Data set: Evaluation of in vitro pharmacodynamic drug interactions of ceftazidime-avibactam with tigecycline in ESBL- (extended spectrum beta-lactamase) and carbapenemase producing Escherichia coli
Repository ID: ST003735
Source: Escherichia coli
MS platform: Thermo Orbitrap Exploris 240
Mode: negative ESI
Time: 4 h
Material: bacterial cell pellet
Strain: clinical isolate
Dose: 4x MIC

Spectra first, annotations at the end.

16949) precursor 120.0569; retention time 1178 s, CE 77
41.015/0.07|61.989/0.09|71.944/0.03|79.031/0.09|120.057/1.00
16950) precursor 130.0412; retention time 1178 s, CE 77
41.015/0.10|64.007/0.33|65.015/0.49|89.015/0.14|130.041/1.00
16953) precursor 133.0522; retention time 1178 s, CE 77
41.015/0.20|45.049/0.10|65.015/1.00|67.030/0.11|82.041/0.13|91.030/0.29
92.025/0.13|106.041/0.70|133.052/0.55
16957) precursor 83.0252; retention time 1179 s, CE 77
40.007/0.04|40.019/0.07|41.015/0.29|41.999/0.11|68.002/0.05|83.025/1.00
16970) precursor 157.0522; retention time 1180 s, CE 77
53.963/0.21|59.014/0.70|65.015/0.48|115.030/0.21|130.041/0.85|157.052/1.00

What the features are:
16949 (120.0569): The ion is C6H6N3-.
Annotated peaks: 120.057 = C6H6N3- precursor; 79.031 = C4H3N2- loss of C2H3N
16950 (130.0412): C7H4N3-; most likely C7H5N3 as [M-H]-. No structure assigned. Confidence 0.97.
Annotated peaks: 130.041 = C7H4N3- precursor; 65.015 = C3HN2- loss of C4H3N; 64.007 = C3N2-•
Possible structures for C7H5N3 [M-H]- (probability): (4-iminocyclohexa-2,5-dien-1-ylidene)cyanamide, N#CN=C1C=CC(=N)C=C1 (0.05); 2-methylprop-1-ene-1,1,3-tricarbonitrile, CC(CC#N)=C(C#N)C#N (0.05); Cc1[nH]c(C#N)cc1C#N (in silico) (0.04); something else (0.86)
16953 (133.0522): The ion is C6H5N4-.
Annotated peaks: 133.052 = C6H5N4- precursor; 106.041 = C5H4N3- loss of HCN; 92.025 = C4H2N3- loss of C2H3N; 91.030 = C5H3N2- loss of CH2N2; 67.030 = C3H3N2- loss of C3H2N2; 65.015 = C3HN2- loss of C3H4N2
16957 (83.0252): The ion is C3H3N2O-.
Annotated peaks: 83.025 = C3H3N2O- precursor; 68.002 = C2N2O-•; 41.999 = CNO- loss of C2H3N; 40.019 = C2H2N- loss of HNCO
16970 (157.0522): C8H5N4-; most likely C8H6N4 as [M-H]-. No structure assigned.
Annotated peaks: 157.052 = C8H5N4- precursor; 130.041 = C7H4N3- loss of HCN; 65.015 = C3HN2- loss of C5H4N2
Possible structures for C8H6N4 [M-H]- (probability): [3-(cyanoamino)phenyl]cyanamide, N#CNc1cccc(NC#N)c1 (0.06); [2-(cyanoamino)phenyl]cyanamide, N#CNc1ccccc1NC#N (0.06); quinoxaline-2,3-diimine, N=C1N=c2ccccc2=NC1=N (0.05); [4-(cyanoamino)phenyl]cyanamide, N#CNc1ccc(NC#N)cc1 (0.04); something else (0.79)
